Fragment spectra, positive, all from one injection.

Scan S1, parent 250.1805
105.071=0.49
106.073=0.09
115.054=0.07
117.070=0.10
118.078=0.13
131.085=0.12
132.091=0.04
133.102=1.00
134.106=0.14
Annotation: The ion is C15H24NO2+. (p = 1.00). RT = 4.5 min

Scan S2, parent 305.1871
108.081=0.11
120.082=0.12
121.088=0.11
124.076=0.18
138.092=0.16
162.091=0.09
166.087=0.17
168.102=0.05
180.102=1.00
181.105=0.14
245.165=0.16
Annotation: The ion is C17H25N2O3+. (p = 0.98). RT = 4.6 min

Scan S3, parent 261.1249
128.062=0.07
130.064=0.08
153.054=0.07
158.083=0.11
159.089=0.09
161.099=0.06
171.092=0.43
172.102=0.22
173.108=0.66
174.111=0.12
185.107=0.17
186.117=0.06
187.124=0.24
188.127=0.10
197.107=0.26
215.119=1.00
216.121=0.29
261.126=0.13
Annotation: Fragments: 215.119 C13H15N2O+, 173.108 C11H13N2+. C14H17N2O3+; most likely C14H16N2O3 as [M+H]+. No structure assigned. Likely class: Benzimidazoles. (p = 0.95). RT = 4.8 min.
Possible structures for C14H16N2O3 [M+H]+ (probability): Cc1cc2nc(C3CCC(C(=O)O)O3)[nH]c2cc1C (13%); Cc1cc(C)c2nc(C3CCC(C(=O)O)O3)[nH]c2c1 (4%); something else (83%)

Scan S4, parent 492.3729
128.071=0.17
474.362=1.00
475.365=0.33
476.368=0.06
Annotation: C29H50NO5+; most likely C29H49NO5 as [M+H]+. No structure assigned. Likely class: Steroids and steroid derivatives. (p = 0.91). RT = 5.0 min

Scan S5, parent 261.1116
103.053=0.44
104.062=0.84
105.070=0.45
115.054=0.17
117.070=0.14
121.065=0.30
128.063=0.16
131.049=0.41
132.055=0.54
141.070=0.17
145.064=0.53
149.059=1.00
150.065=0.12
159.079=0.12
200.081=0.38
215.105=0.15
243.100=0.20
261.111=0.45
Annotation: The ion is C15H17O4+. (p = 1.00). RT = 5.4 min

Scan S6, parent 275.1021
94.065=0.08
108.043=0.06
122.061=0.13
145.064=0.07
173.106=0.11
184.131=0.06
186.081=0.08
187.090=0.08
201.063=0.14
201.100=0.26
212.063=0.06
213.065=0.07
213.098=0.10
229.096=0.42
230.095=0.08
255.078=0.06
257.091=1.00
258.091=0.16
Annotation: C14H15N2O4+; most likely C14H14N2O4 as [M+H]+. No structure assigned. Likely class: Pyridines and derivatives. (p = 0.89). RT = 5.5 min

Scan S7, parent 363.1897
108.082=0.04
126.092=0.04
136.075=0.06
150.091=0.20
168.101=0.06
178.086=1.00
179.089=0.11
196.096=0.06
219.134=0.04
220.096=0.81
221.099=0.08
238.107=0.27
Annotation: The ion is C19H27N2O5+. (p = 0.91). RT = 5.6 min

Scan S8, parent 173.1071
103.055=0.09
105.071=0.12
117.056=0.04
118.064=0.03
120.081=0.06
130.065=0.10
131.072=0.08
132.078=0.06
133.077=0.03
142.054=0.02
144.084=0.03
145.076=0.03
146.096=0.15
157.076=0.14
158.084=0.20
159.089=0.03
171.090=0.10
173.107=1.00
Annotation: The ion is C11H13N2+. Likely class: Diazanaphthalenes. (p = 0.99). RT = 5.6 min

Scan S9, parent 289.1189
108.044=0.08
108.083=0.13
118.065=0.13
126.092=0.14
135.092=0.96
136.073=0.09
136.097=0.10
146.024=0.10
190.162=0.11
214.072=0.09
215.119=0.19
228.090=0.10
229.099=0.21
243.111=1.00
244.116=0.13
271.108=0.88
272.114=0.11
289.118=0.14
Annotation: C15H17N2O4+; most likely C15H16N2O4 as [M+H]+. No structure assigned. Likely class: Organooxygen compounds. (p = 0.94). RT = 5.8 min

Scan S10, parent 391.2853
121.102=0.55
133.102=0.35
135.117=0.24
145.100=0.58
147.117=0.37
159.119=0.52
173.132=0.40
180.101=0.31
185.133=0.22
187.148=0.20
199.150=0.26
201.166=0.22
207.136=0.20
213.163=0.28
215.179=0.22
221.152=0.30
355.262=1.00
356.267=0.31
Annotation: The ion is C24H39O4+. Likely class: Steroids and steroid derivatives. (p = 1.00). RT = 5.8 min

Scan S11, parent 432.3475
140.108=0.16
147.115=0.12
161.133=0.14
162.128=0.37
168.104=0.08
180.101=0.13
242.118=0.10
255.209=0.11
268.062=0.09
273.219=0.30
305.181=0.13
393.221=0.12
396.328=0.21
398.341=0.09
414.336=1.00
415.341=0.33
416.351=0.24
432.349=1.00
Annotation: The ion is C27H46NO3+. (p = 0.95). RT = 6.0 min

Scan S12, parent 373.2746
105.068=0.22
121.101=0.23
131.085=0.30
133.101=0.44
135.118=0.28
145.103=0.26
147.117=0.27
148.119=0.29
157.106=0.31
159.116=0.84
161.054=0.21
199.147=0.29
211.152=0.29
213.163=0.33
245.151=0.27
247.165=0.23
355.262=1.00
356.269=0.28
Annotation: Fragments: 355.262 C24H35O2+, 159.116 C12H15+. The ion is C24H37O3+. Likely class: Steroids and steroid derivatives. (p = 0.97). RT = 6.2 min

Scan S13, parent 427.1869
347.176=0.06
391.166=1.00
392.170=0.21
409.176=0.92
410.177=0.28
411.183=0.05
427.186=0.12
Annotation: C23H27N2O6+; most likely C23H26N2O6 as [M+H]+. No structure assigned. Likely class: Diazanaphthalenes. (p = 0.93). RT = 6.3 min

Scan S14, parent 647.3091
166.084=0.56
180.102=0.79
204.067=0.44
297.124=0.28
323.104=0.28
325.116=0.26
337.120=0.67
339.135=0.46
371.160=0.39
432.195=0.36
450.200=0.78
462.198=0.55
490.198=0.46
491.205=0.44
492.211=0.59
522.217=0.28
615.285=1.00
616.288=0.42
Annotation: C35H43N4O8+; most likely C35H42N4O8 as [M+H]+. No structure assigned. Likely class: Tetrapyrroles and derivatives. (p = 0.94). RT = 6.3 min.
Possible structures for C35H42N4O8 [M+H]+ (probability): CCC1=C(C)C(Cc2[nH]c(C3c4[nH]c(Cc5[nH]c(C=O)c(C)c5CCO)c(C)c4C(=O)C3C(=O)OC)c(CCC(=O)O)c2C)NC1=O (in silico) (16%); C=CC1=C(C)C(Cc2[nH]c(C3c4[nH]c(CC5(CO)NC(=O)C(C)=C5CC)c(C)c4C(=O)C3C(=O)OC)c(CCC(=O)O)c2C)NC1=O (6%); C=CC1=C(C)C(Cc2[nH]c(C3c4[nH]c(CC5=C(CC)C(C)(CO)C(=O)N5)c(C)c4C(=O)C3C(=O)OC)c(CCC(=O)O)c2C)NC1=O (5%); something else (73%)

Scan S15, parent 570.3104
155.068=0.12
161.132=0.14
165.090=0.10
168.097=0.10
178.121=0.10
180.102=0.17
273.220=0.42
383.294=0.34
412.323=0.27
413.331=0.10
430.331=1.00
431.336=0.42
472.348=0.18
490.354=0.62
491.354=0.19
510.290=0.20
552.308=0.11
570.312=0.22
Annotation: C29H48NO8S+; most likely C29H47NO8S as [M+H]+. No structure assigned. Likely class: Steroids and steroid derivatives. (p = 0.91). RT = 6.4 min

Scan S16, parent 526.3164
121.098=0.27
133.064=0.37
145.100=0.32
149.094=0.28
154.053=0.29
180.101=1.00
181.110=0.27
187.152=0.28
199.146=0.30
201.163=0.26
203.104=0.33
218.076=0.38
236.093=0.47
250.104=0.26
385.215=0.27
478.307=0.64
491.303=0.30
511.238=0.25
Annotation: The ion is C31H44NO6+. This ion alone may not settle the call. (p = 0.92). RT = 6.5 min

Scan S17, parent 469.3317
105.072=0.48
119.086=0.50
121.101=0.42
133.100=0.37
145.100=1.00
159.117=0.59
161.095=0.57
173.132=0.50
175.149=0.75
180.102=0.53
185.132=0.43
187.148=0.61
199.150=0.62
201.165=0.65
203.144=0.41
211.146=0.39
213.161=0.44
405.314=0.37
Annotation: Assigned ions: 175.149 C13H19+, 145.100 C11H13+. The ion is C30H45O4+. Likely class: Prenol lipids. (p = 1.00). RT = 6.6 min.
Possible structures for C30H46O5 [M+H-H2O]+ (probability): Quillaic acid, CC1(C)CCC2(C(=O)O)C(O)CC3(C)C(=CCC4C5(C)CCC(O)C(C)(C=O)C5CCC43C)C2C1 (11%); something else (89%)

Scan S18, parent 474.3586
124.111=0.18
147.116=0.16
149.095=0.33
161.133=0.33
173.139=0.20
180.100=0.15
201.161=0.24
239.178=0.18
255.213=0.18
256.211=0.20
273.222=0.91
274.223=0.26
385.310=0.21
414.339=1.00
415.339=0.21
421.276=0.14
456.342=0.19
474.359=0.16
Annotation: The ion is C29H48NO4+. Likely class: Steroids and steroid derivatives. (p = 0.99). RT = 6.7 min

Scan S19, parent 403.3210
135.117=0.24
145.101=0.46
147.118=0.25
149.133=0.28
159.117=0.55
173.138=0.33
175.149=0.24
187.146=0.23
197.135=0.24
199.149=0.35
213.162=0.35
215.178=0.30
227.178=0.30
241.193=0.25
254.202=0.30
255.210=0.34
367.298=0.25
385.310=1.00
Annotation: Peaks explained: 385.310 C26H41O2+, 213.162 C16H21+, 159.117 C12H15+, 145.101 C11H13+. The ion is C26H43O3+. Likely class: Steroids and steroid derivatives. (p = 1.00). RT = 6.9 min

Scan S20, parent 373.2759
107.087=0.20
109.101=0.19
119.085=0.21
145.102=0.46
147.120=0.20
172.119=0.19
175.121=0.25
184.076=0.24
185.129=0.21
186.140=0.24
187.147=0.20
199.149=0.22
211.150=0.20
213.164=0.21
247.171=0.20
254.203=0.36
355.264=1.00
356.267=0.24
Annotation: The ion is C24H37O3+. Likely class: Steroids and steroid derivatives. (p = 0.90). RT = 7.1 min

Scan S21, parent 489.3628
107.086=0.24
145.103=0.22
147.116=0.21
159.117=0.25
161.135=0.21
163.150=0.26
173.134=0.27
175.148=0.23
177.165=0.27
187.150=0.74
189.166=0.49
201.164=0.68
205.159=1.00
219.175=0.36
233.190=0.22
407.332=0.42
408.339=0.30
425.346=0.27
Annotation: euscaphic acid, CC1CCC2(C(=O)O)CCC3(C)C(=CCC4C5(C)CC(O)C(O)C(C)(C)C5CCC43C)C2C1(C)O or a close isomer (C30H48O5, [M+H]+). Likely class: Prenol lipids. (p = 0.90). RT = 7.5 min.
Possible structures for C30H48O5 [M+H]+ (probability): euscaphic acid, CC1CCC2(C(=O)O)CCC3(C)C(=CCC4C5(C)CC(O)C(O)C(C)(C)C5CCC43C)C2C1(C)O (48%); arjunic acid, CC1(C)CCC2(C(=O)O)CCC3(C)C(=CCC4C5(C)CC(O)C(O)C(C)(C)C5CCC43C)C2C1O (7%); CC(C(=O)O)C1(O)CCC2C3=CCC4C5(C)CC(O)C(O)C(C)(C)C5CCC4(C)C3(C)CCC21C (4%); CC1(C)CCC2(C(=O)O)CCC3(C)C(=CCC4C5(C)CC(O)C(O)C(C)(C)C5CCC43C)C2(O)C1 (4%); something else (37%)

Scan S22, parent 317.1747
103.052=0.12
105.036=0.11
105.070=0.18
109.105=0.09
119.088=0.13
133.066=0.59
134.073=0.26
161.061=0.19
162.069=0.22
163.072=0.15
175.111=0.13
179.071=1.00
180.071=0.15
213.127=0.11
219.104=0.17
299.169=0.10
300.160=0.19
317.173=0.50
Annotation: Fragments: 179.071 C10H11O3+, 133.066 C9H9O+. The ion is C19H25O4+. (p = 0.99). RT = 7.7 min

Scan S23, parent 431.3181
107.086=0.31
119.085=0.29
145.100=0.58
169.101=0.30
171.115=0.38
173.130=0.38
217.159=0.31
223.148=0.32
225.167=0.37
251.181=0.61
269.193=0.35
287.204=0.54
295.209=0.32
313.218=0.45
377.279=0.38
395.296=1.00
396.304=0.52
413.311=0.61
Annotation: Peaks explained: 395.296 C27H39O2+, 313.218 C21H29O2+, 145.100 C11H13+. The ion is C27H43O4+. Likely class: Steroids and steroid derivatives. (p = 1.00). RT = 8.0 min

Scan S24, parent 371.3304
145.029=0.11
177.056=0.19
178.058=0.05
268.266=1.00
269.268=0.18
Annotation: The ion is C21H43N2O3+. (p = 1.00). RT = 8.1 min

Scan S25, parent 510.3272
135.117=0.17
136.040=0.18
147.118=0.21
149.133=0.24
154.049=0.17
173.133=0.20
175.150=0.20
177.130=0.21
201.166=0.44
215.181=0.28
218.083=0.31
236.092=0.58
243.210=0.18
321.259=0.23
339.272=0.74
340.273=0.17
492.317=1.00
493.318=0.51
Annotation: The ion is C31H44NO5+. Likely class: Steroids and steroid derivatives. (p = 0.92). RT = 8.2 min

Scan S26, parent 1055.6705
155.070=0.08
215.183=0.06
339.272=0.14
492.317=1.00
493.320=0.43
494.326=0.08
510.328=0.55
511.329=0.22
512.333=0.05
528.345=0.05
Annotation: Fragment formulas: 215.183 C13H27S+, 155.070 C8H11O3+. The ion is C56H99N2O12S2+. Likely class: Steroids and steroid derivatives. (p = 1.00). RT = 8.2 min

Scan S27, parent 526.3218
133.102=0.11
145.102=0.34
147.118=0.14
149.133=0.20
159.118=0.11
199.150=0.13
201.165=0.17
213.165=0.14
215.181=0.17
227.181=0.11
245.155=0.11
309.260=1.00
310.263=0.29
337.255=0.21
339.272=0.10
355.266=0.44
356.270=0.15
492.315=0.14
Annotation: Fragments: 149.133 C11H17+, 145.102 C11H13+. Level 4: C28H47NO6S | [M+H]+. RT = 8.3 min

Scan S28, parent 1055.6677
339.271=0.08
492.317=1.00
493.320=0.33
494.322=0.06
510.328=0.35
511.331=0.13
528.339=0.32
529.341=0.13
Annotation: The ion is C62H91N2O12+. (p = 0.92). RT = 8.8 min

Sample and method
Species: Homo sapiens
Instrument: maXis
Study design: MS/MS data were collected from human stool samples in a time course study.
Method: maXis instrument, MS/MS
Material: stool
Project: Human Stool Study from Human Stool
